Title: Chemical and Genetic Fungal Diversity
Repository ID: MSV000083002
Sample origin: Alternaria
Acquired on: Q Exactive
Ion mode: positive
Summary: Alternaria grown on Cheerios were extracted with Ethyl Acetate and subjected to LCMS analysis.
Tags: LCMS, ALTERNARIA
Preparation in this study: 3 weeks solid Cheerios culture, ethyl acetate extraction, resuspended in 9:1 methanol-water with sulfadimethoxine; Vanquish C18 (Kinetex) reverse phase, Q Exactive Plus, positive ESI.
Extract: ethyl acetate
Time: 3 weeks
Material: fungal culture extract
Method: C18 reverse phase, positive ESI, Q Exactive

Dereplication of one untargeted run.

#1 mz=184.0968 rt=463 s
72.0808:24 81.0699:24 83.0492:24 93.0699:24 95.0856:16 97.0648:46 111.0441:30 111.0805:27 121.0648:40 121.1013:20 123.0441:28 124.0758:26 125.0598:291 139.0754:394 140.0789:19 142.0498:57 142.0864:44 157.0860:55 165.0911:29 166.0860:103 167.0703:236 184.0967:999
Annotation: Assigned ions: 139.0754 C8H11O2+, 125.0598 C7H9O2+. Ion C9H14NO3+, likely [M+H]+ of C9H13NO3; structure open.
Ranked candidates for C9H13NO3 [M+H]+: 0.15 3-Aipta, CC(=O)C1=C(O)C(C(C)C)NC1=O | 0.85 not listed

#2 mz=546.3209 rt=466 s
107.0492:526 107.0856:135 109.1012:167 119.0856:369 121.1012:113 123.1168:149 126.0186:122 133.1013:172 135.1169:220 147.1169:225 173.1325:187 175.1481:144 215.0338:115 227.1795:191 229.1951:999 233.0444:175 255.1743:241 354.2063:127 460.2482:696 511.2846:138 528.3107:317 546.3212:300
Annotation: Main product ions: 460.2482 C29H34NO4+, 229.1951 C17H25+. Ion formula C34H44NO5+; adduct and structure open.

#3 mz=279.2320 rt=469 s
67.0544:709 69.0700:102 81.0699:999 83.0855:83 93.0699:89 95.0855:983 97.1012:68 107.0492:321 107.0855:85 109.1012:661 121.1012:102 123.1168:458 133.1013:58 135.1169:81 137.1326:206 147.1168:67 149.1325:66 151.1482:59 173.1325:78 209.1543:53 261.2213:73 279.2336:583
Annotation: FA 18:3, C18H30O2, [M+H]+ (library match). Double-bond position and branching are not determined.

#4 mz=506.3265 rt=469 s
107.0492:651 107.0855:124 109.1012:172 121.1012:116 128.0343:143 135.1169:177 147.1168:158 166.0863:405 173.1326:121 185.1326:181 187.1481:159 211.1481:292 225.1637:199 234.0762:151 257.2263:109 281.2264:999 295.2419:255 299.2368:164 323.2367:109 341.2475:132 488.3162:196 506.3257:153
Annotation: Main product ions: 281.2264 C21H29+, 166.0863 C9H12NO2+, 107.0492 C7H7O+. Tentative composition C32H44NO4+.

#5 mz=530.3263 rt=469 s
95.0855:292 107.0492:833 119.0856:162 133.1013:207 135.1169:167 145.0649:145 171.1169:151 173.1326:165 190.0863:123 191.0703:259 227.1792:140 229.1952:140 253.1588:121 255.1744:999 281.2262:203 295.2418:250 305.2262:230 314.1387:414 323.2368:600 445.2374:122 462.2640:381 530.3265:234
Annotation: Ion formula C34H44NO4+; adduct and structure open.

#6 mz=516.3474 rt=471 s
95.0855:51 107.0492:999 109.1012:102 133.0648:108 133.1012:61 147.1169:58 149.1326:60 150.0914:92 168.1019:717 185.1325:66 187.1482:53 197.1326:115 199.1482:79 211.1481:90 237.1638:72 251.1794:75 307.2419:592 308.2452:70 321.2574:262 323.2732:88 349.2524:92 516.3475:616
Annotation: Precursor ion composition C34H46NO3+; no structure assigned.

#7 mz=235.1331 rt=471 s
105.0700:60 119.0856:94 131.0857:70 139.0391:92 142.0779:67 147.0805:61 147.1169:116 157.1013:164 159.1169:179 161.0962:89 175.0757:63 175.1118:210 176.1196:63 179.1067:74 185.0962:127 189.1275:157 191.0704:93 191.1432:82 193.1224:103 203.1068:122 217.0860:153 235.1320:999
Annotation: Ion formula C14H19O3+; adduct and structure open.

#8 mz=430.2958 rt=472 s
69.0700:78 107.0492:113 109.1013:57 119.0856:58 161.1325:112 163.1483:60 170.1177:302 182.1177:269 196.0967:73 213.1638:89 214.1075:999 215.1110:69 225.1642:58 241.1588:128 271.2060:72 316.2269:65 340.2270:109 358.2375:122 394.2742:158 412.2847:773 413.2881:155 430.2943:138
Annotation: Main product ions: 412.2847 C26H38NO3+, 394.2742 C26H36NO2+, 358.2375 C22H32NO3+, 214.1075 C10H16NO4+, 182.1177 C10H16NO2+, 170.1177 C9H16NO2+. [M+H]+ of C26H39NO4; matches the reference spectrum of CCC(C)c1c(O)c(C(=O)C2C3C(C)CC(C)CC3C=CC2C2(C)OC2C)c(O)n1C.

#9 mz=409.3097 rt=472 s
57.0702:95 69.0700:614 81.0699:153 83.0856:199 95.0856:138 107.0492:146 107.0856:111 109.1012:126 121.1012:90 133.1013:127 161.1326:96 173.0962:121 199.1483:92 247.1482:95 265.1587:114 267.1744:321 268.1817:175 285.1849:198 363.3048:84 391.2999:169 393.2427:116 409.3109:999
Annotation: Ion formula C28H41O2+; adduct and structure open.

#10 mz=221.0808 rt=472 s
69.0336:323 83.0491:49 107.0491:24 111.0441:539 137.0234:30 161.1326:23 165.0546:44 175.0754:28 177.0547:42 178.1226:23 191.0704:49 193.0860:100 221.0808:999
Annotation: Ion formula C12H13O4+; adduct and structure open.

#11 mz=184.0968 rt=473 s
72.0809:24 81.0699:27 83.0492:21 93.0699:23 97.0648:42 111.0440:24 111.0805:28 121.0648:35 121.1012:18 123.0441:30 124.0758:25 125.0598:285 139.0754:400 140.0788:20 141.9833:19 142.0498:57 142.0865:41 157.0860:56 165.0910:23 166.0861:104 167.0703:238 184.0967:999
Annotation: Peaks explained: 167.0703 C9H11O3+, 166.0861 C9H12NO2+, 157.0860 C8H13O3+, 142.0498 C6H8NO3+, 139.0754 C8H11O2+, 125.0598 C7H9O2+. Ion C9H14NO3+, likely [M+H]+ of C9H13NO3; structure open.
Ranked candidates for C9H13NO3 [M+H]+: 0.15 3-Aipta, CC(=O)C1=C(O)C(C(C)C)NC1=O | 0.85 not listed

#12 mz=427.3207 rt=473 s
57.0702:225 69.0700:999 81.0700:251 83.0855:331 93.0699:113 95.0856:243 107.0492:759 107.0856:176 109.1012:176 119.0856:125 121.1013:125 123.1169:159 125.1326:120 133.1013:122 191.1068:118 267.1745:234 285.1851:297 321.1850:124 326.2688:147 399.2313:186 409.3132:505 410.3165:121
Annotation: Fragment formulas: 107.0492 C7H7O+, 69.0700 C5H9+. Ion formula C28H43O3+; adduct and structure open.

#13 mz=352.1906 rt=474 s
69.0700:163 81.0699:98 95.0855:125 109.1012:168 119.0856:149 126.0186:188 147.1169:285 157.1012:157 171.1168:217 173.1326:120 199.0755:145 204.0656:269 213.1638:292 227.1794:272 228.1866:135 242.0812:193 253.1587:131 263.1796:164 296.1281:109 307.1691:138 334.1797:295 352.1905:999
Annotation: Tentative composition C22H26NO3+.

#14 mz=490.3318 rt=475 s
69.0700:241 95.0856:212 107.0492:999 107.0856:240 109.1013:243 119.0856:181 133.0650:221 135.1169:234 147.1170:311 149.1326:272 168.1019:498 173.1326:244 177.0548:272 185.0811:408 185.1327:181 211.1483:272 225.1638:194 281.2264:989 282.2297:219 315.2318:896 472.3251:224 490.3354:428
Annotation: Ion C32H44NO3+; neutral C32H43NO3, RDBE 12; structure open.

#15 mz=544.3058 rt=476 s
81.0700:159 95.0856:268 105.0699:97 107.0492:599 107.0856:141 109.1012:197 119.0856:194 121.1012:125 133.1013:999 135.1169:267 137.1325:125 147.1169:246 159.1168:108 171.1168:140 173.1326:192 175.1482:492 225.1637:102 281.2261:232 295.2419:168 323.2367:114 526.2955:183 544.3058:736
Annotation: Ion C34H42NO5+, likely [M+H]+ of C34H41NO5; structure open.
Ranked candidates for C34H41NO5 [M+H]+: 0.26 Phomapyrrolidone C, CC1=CC2(C)C(=C(C)C3C4CC(C)CC(C)C4C4Oc5ccc(cc5)CC5(O)N=C(O)C6(OC56)C(=O)C2C43)C1C | 0.05 CC1=CC2(C)C(=C(C)C3C4CC(CO)CC(C)C4C4Oc5ccc(cc5)CC5C(=O)NC(=O)C5C(=O)C2C43)C1C | 0.69 not listed

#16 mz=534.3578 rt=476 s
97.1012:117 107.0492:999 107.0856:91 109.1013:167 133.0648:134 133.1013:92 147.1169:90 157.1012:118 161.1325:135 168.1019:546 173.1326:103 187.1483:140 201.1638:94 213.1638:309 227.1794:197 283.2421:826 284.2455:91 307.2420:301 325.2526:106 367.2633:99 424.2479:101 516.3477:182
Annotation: The ion is best explained as C34H48NO4+.

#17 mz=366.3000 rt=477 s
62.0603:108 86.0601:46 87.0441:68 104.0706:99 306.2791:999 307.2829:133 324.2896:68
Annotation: Fragments: 324.2896 C20H38NO2+, 306.2791 C20H36NO+, 104.0706 C4H10NO2+, 62.0603 C2H8NO+. Ion C22H40NO3+, likely [M+H]+ of C22H39NO3; structure open.
Ranked candidates for C22H39NO3 [M+H]+: 0.22 CCCCCC=CCC=CCCCCCCCC(=O)NCCOC(C)=O (in silico) | 0.78 not listed

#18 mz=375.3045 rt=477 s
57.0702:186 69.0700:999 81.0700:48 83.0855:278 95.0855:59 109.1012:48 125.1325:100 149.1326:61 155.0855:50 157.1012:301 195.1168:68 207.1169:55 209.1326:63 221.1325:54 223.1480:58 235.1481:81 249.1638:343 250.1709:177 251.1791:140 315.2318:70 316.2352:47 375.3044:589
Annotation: Ion formula C28H39+; adduct and structure open.

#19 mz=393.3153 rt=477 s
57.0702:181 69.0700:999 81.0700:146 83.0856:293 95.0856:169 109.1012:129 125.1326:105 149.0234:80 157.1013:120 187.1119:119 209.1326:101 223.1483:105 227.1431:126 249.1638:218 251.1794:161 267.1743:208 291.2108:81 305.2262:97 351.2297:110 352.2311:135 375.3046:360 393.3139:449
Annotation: Ion formula C28H41O+; adduct and structure open.

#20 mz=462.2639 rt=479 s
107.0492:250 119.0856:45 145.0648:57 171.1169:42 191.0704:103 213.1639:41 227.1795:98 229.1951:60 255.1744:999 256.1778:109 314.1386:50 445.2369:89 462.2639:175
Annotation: Peaks explained: 255.1744 C18H23O+, 107.0492 C7H7O+. Ion formula C29H36NO4+; adduct and structure open.

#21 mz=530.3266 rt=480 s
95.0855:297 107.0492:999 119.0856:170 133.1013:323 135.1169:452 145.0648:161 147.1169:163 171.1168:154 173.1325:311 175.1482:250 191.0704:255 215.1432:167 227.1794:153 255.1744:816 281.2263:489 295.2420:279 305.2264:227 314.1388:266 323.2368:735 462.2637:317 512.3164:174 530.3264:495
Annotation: Ion formula C34H44NO4+; adduct and structure open.

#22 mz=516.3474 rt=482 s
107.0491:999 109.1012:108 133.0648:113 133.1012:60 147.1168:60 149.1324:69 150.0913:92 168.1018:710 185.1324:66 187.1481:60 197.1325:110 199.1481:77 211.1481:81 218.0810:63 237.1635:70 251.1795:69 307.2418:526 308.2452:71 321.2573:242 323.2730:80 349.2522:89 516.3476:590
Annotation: Assigned ions: 321.2573 C24H33+, 307.2418 C23H31+, 197.1325 C15H17+, 168.1018 C9H14NO2+, 133.0648 C9H9O+, 107.0491 C7H7O+. The ion is best explained as C34H46NO3+.

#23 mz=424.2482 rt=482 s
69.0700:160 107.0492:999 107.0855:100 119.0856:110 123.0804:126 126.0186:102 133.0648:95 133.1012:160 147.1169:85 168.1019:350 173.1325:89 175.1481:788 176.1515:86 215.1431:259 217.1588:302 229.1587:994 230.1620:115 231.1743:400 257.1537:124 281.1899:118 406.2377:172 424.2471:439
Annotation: Ion formula C26H34NO4+; adduct and structure open.

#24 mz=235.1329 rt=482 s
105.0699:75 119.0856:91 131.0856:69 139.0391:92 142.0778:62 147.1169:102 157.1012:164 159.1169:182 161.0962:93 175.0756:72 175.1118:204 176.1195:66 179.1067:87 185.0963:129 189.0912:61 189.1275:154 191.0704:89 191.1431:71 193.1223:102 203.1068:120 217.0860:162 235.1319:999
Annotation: Ion formula C14H19O3+; adduct and structure open. Class: Pyrans.

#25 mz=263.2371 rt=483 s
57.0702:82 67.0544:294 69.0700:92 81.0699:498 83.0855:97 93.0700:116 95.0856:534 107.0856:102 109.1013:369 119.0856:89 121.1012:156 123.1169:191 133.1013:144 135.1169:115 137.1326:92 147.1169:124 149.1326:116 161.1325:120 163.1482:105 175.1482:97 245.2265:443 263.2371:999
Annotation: Fragment formulas: 95.0856 C7H11+, 81.0699 C6H9+. Ion formula C18H31O+; adduct and structure open. Class: Fatty Acyls. May be an in-source fragment.
